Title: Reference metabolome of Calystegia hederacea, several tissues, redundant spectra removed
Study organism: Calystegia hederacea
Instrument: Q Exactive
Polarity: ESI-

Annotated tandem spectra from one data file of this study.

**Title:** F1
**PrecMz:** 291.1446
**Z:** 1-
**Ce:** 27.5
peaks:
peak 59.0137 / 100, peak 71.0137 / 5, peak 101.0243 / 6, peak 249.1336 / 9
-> Peaks explained: 101.0243 C4H5O3-, 59.0137 C2H3O2-. Composition C13H23O7-; not identified further. (p = 1.00)

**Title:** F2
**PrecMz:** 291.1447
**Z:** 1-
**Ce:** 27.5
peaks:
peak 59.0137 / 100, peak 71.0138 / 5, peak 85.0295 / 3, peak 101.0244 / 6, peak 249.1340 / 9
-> Fragment formulas: 101.0244 C4H5O3-, 71.0138 C3H3O2-, 59.0137 C2H3O2-. Composition C13H23O7-; not identified further. (p = 1.00)

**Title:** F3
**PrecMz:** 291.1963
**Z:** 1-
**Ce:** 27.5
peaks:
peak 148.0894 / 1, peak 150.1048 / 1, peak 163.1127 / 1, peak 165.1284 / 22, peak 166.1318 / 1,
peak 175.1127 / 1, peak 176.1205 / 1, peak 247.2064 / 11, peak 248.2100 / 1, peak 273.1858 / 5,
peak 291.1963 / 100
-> Main product ions: 273.1858 C18H25O2-, 247.2064 C17H27O-, 165.1284 C11H17O-, 163.1127 C11H15O-. Composition C18H27O3-; not identified further. (p = 1.00)

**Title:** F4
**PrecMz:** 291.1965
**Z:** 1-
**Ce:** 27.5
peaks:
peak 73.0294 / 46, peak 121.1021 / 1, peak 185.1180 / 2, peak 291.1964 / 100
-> Best ion formula, uncertain: C18H27O3-. (p = 0.52)

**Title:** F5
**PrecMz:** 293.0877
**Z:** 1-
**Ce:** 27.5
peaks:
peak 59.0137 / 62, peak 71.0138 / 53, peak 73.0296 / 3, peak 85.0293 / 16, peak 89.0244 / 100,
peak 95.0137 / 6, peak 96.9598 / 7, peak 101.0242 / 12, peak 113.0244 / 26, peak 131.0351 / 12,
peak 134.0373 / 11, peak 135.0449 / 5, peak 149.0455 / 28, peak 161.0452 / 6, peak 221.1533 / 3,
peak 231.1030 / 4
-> Main product ions: 149.0455 C5H9O5-, 113.0244 C5H5O3-, 89.0244 C3H5O3-, 85.0293 C4H5O2-, 71.0138 C3H3O2-, 59.0137 C2H3O2-. Likely formula C11H18O9 ([M-H]-, ion C11H17O9-). (p = 0.88)

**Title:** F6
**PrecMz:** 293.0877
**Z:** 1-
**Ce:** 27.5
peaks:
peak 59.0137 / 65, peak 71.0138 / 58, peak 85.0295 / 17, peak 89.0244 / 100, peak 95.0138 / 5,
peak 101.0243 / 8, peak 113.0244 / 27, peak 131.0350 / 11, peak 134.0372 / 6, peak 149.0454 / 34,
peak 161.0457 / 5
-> Peaks explained: 89.0244 C3H5O3-, 71.0138 C3H3O2-, 59.0137 C2H3O2-. Likely formula C11H18O9 ([M-H]-, ion C11H17O9-). (p = 0.89)

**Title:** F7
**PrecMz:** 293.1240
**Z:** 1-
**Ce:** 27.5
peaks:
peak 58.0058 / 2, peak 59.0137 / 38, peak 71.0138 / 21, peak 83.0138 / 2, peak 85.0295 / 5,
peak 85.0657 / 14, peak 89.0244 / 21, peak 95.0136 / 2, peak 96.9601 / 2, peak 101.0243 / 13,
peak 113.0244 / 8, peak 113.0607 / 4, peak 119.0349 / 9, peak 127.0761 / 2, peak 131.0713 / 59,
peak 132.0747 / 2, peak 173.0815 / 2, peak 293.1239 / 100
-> Fragment formulas: 131.0713 C6H11O3-, 101.0243 C4H5O3-, 89.0244 C3H5O3-, 85.0657 C5H9O-, 71.0138 C3H3O2-, 59.0137 C2H3O2-. Composition C12H21O8-; not identified further. (p = 1.00)

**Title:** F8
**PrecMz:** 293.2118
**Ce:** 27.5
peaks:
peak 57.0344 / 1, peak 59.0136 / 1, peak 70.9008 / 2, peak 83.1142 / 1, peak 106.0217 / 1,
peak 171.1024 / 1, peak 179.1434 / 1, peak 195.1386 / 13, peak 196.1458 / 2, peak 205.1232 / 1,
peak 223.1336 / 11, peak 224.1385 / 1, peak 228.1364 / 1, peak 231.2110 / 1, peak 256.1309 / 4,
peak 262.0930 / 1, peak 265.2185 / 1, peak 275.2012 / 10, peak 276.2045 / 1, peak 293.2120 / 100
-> Unknown.

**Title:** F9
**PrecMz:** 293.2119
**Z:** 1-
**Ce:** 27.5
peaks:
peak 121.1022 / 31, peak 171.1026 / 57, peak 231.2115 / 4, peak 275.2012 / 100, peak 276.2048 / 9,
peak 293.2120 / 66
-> Main product ions: 231.2115 C17H27-, 171.1026 C9H15O3-, 121.1022 C9H13-. Lipid FA 18:3;O (C18H30O3, [M-H]-), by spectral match.

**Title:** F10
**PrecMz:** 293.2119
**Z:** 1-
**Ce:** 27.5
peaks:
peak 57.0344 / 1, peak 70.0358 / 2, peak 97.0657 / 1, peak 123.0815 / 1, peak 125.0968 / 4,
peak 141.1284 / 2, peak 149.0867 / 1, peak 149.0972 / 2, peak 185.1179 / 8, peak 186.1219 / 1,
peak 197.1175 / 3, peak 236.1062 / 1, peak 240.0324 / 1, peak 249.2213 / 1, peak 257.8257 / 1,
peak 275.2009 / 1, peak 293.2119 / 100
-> Assigned ions: 185.1179 C10H17O3-, 149.0972 C10H13O-, 141.1284 C9H17O-, 125.0968 C8H13O-. Composition C18H29O3-; not identified further. (p = 1.00)

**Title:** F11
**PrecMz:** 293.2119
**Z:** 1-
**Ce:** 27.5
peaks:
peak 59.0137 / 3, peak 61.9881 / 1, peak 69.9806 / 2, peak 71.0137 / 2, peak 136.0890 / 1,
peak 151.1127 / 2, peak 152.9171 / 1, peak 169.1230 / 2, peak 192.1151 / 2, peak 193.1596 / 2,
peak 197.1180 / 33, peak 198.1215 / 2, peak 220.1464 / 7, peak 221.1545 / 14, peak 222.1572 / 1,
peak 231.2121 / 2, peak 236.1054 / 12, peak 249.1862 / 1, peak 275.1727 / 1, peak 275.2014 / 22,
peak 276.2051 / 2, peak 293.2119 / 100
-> Composition C18H29O3-; not identified further. (p = 1.00)

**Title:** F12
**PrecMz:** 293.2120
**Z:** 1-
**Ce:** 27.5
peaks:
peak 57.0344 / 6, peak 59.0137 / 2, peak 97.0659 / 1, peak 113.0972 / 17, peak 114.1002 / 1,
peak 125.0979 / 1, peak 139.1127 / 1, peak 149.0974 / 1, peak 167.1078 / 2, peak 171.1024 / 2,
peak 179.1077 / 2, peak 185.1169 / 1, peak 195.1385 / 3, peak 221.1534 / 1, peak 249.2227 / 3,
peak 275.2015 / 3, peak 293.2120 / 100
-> Assigned ions: 275.2015 C18H27O2-, 249.2227 C17H29O-, 167.1078 C10H15O2-, 113.0972 C7H13O-, 59.0137 C2H3O2-, 57.0344 C3H5O-. Tentative: FA 18:3;O (C18H30O3, [M-H]-).

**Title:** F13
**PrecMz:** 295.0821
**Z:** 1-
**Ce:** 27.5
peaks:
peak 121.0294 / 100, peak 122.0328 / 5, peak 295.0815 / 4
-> Likely formula C14H16O7 ([M-H]-, ion C14H15O7-). (p = 0.99).
Chance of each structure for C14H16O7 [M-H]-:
- 3-benzoyloxy-1,4,5-trihydroxycyclohexane-1-carboxylic acid, O=C(OC1CC(O)(C(=O)O)CC(O)C1O)c1ccccc1 (in silico) (10%)
- (1,2,3,4-tetrahydroxy-6-oxocyclohexyl)methyl benzoate, O=C(OCC1(O)C(=O)CC(O)C(O)C1O)c1ccccc1 (4%)
- not listed (86%)

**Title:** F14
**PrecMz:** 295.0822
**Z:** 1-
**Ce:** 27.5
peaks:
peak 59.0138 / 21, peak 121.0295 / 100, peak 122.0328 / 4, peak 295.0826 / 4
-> Peaks explained: 121.0295 C7H5O2-, 59.0138 C2H3O2-. Likely formula C14H16O7 ([M-H]-, ion C14H15O7-). (p = 0.99).
Chance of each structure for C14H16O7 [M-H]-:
- 3-benzoyloxy-1,4,5-trihydroxycyclohexane-1-carboxylic acid, O=C(OC1CC(O)(C(=O)O)CC(O)C1O)c1ccccc1 (in silico) (10%)
- (1,2,3,4-tetrahydroxy-6-oxocyclohexyl)methyl benzoate, O=C(OCC1(O)C(=O)CC(O)C(O)C1O)c1ccccc1 (4%)
- not listed (86%)

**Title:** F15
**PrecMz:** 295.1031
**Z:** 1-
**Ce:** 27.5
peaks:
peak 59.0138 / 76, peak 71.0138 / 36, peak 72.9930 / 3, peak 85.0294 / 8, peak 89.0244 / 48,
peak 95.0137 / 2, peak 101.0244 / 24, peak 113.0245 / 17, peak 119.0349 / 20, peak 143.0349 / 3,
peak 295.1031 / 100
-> Peaks explained: 101.0244 C4H5O3-, 89.0244 C3H5O3-, 71.0138 C3H3O2-, 59.0138 C2H3O2-. Likely formula C11H20O9 ([M-H]-, ion C11H19O9-). (p = 0.99)

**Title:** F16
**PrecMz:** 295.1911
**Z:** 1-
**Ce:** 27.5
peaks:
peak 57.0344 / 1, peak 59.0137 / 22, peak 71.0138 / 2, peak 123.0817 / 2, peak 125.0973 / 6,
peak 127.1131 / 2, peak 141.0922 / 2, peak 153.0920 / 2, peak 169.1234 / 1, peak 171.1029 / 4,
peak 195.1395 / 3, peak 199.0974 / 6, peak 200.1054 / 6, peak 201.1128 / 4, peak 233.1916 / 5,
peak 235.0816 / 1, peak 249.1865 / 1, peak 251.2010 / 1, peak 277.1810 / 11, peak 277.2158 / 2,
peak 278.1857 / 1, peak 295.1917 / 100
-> Peaks explained: 277.1810 C17H25O3-, 199.0974 C10H15O4-, 59.0137 C2H3O2-. Composition C17H27O4-; not identified further. (p = 1.00)

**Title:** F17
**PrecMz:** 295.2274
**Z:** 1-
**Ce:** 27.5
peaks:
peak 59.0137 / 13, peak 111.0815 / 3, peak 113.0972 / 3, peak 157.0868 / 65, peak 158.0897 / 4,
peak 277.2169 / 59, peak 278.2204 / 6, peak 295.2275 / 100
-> Fragment formulas: 157.0868 C8H13O3-, 59.0137 C2H3O2-. Composition C18H31O3-; not identified further. (p = 1.00)

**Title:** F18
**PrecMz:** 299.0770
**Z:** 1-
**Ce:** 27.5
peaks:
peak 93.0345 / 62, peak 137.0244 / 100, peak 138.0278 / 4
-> Likely formula C13H16O8 ([M-H]-, ion C13H15O8-). (p = 1.00).
Chance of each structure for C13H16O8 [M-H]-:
- Benzoic acid + 1O, O-Hex, O=C(O)c1ccc(OC2OC(CO)C(O)C(O)C2O)cc1 (15%)
- not listed (85%)

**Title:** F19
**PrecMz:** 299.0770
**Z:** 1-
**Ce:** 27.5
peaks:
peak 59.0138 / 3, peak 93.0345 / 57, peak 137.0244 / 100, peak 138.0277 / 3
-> Assigned ions: 137.0244 C7H5O3-, 93.0345 C6H5O-. Likely formula C13H16O8 ([M-H]-, ion C13H15O8-). (p = 1.00).
Chance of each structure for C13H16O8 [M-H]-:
- Benzoic acid + 1O, O-Hex, O=C(O)c1ccc(OC2OC(CO)C(O)C(O)C2O)cc1 (15%)
- not listed (85%)

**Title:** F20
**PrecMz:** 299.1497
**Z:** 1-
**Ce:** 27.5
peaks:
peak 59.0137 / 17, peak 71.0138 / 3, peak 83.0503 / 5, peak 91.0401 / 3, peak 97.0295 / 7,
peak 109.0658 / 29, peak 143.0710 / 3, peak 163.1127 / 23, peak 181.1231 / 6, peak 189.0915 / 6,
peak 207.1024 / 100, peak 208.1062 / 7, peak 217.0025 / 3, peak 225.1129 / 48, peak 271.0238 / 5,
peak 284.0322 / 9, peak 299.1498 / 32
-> Fragments: 225.1129 C12H17O4-, 207.1024 C12H15O3-, 163.1127 C11H15O-, 109.0658 C7H9O-. Composition C15H23O6-; not identified further. (p = 1.00)

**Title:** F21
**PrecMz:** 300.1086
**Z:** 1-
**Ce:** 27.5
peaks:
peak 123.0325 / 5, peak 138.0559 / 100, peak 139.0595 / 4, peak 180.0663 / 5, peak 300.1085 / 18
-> Peaks explained: 180.0663 C9H10NO3-, 138.0559 C7H8NO2-. Likely formula C13H19NO7 ([M-H]-, ion C13H18NO7-). (p = 0.99).
Chance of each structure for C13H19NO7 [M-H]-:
- CCC1=C(C)C(=O)N(C2OC(CO)C(O)C(O)C2O)C1=O (33%)
- not listed (67%)

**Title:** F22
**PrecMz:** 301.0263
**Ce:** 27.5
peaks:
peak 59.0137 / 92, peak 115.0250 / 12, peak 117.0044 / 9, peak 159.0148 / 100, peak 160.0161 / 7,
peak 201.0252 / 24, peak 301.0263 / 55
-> No annotation.

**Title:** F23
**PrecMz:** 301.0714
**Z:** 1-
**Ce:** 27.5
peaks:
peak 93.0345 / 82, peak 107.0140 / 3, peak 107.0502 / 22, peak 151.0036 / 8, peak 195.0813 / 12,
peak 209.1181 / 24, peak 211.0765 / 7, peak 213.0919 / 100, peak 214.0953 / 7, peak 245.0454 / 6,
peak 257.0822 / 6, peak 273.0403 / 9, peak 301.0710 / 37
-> Fragments: 273.0403 C14H9O6-, 213.0919 C14H13O2-, 211.0765 C14H11O2-, 195.0813 C14H11O-, 107.0502 C7H7O-, 93.0345 C6H5O-. Likely formula C16H14O6 ([M-H]-, ion C16H13O6-). (p = 0.99).
Chance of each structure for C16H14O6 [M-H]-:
- 2,3-bis(4-hydroxyphenyl)butanedioic acid, O=C(O)C(c1ccc(O)cc1)C(C(=O)O)c1ccc(O)cc1 (8%)
- Cc1cc(Cc2ccc(O)c(C(=O)O)c2)cc(C(=O)O)c1O (in silico) (5%)
- O=C(O)c1cc(CCc2ccc(O)c(C(=O)O)c2)ccc1O (5%)
- 2,3-bis(3-hydroxyphenyl)butanedioic acid, O=C(O)C(c1cccc(O)c1)C(C(=O)O)c1cccc(O)c1 (4%)
- O=C(O)C1=CC=CC(CCC2C=CC=C(C(=O)O)C2=O)C1=O (3%)
- not listed (75%)

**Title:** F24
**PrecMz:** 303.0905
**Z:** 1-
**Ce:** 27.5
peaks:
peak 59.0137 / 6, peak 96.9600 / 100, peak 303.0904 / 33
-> Main product ions: 96.9600 HO4S-, 59.0137 C2H3O2-. Likely formula C13H20O6S ([M-H]-, ion C13H19O6S-). (p = 0.92)

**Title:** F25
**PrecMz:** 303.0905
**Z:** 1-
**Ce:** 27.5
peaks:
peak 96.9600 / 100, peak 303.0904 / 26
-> Likely formula C13H20O6S ([M-H]-, ion C13H19O6S-). (p = 0.92)
